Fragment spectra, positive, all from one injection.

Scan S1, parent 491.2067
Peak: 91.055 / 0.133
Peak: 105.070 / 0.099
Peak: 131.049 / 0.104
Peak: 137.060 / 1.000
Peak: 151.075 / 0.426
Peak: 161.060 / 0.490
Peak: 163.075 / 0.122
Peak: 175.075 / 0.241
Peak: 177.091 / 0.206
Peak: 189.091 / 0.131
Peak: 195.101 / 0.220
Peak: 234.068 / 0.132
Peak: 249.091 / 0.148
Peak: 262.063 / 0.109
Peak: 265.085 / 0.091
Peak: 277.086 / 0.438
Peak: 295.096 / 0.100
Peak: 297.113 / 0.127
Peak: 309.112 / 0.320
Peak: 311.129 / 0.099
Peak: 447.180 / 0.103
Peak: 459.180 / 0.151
Composition C29H31O7+; not identified further. (p = 0.99). Collision energy 27.5.

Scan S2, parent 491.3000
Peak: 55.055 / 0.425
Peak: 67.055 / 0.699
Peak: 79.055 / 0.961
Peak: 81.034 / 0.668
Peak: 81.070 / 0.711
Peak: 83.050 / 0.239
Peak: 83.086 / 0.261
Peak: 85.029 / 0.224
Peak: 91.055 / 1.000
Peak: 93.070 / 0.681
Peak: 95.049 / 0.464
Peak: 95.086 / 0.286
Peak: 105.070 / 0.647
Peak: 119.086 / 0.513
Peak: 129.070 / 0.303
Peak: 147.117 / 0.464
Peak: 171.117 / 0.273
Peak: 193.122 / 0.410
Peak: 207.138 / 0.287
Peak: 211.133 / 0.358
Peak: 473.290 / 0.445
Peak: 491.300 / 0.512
Composition C28H43O7+; not identified further. (p = 0.93). Collision energy 27.5.

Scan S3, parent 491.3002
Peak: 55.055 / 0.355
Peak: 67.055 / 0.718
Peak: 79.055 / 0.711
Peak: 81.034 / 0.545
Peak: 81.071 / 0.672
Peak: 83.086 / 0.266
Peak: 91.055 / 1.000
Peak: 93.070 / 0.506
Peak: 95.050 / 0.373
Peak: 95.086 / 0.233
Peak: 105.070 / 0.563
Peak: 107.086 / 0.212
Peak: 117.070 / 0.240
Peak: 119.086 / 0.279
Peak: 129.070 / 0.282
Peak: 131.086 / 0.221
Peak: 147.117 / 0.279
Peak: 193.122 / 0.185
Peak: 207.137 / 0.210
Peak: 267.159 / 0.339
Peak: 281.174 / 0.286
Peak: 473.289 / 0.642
Composition C28H43O7+; not identified further. (p = 0.93). Collision energy 27.5.

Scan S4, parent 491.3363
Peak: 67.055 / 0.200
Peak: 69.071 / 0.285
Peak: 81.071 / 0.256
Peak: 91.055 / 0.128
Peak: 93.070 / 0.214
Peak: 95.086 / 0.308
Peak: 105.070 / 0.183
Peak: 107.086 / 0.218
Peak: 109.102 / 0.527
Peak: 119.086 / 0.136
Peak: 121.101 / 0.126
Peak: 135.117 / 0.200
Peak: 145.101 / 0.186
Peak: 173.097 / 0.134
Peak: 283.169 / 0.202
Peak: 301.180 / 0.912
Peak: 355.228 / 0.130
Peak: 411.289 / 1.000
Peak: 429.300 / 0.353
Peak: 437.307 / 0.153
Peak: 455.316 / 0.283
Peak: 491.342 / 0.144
Composition C29H47O6+; not identified further. Likely class: Steroids and steroid derivatives. (p = 1.00). Collision energy 27.5.

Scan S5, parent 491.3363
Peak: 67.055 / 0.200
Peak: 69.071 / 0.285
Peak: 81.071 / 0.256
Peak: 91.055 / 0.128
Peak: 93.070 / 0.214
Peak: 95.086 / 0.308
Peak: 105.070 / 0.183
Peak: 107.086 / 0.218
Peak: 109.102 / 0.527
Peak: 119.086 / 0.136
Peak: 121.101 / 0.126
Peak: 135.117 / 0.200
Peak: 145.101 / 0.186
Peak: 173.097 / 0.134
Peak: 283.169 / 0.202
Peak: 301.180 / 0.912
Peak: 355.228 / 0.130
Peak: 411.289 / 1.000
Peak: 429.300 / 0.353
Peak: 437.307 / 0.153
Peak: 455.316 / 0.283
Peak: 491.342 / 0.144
Composition C29H47O6+; not identified further. Likely class: Steroids and steroid derivatives. (p = 1.00). Collision energy 27.5.

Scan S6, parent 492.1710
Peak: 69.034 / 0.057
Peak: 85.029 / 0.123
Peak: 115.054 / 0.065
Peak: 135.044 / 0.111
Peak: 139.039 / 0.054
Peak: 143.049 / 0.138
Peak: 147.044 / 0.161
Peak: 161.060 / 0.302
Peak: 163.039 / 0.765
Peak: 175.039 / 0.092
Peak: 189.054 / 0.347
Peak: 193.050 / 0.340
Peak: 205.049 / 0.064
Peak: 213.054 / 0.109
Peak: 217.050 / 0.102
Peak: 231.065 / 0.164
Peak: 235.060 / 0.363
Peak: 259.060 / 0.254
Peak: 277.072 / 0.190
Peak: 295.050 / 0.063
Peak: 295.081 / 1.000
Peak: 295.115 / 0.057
C20H30NO13+; most likely C20H26O13 as [M+NH4]+. No structure assigned. (p = 0.99). Collision energy 27.5.

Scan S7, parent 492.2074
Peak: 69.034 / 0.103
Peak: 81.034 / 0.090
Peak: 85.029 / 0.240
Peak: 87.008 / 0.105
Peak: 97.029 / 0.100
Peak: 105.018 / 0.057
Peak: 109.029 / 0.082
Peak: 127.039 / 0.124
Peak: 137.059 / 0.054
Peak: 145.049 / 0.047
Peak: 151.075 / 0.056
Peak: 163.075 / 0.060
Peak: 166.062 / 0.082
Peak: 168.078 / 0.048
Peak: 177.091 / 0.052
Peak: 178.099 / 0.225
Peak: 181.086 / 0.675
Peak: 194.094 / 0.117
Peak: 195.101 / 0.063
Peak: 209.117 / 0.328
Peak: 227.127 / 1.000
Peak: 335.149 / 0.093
C21H34NO12+; most likely C21H30O12 as [M+NH4]+. No structure assigned. (p = 1.00). Collision energy 27.5.
Candidates for C21H30O12 [M+NH4]+, with the chance of each: COc1cc(CCCOC2OC(COC(=O)CC(=O)O)C(O)C(O)C2O)cc(OC)c1OC (in silico), p=0.16; something else, p=0.84

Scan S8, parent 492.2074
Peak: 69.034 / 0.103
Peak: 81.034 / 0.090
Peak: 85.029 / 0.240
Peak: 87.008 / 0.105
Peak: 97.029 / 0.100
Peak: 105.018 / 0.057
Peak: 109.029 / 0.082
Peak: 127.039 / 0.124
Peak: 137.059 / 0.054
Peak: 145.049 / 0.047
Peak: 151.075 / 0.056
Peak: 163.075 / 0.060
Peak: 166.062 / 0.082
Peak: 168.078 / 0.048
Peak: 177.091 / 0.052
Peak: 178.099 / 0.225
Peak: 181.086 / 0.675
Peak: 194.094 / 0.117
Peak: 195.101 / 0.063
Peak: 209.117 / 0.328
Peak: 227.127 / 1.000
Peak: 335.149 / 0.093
C21H34NO12+; most likely C21H30O12 as [M+NH4]+. No structure assigned. (p = 1.00). Collision energy 27.5.
Candidates for C21H30O12 [M+NH4]+, with the chance of each: COc1cc(CCCOC2OC(COC(=O)CC(=O)O)C(O)C(O)C2O)cc(OC)c1OC (in silico), p=0.16; something else, p=0.84

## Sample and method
Study organism: Stachyurus yunnanensis
Mass spectrometer: Q Exactive
Title: Reference metabolome of Stachyurus yunnanensis, several tissues, redundant spectra removed
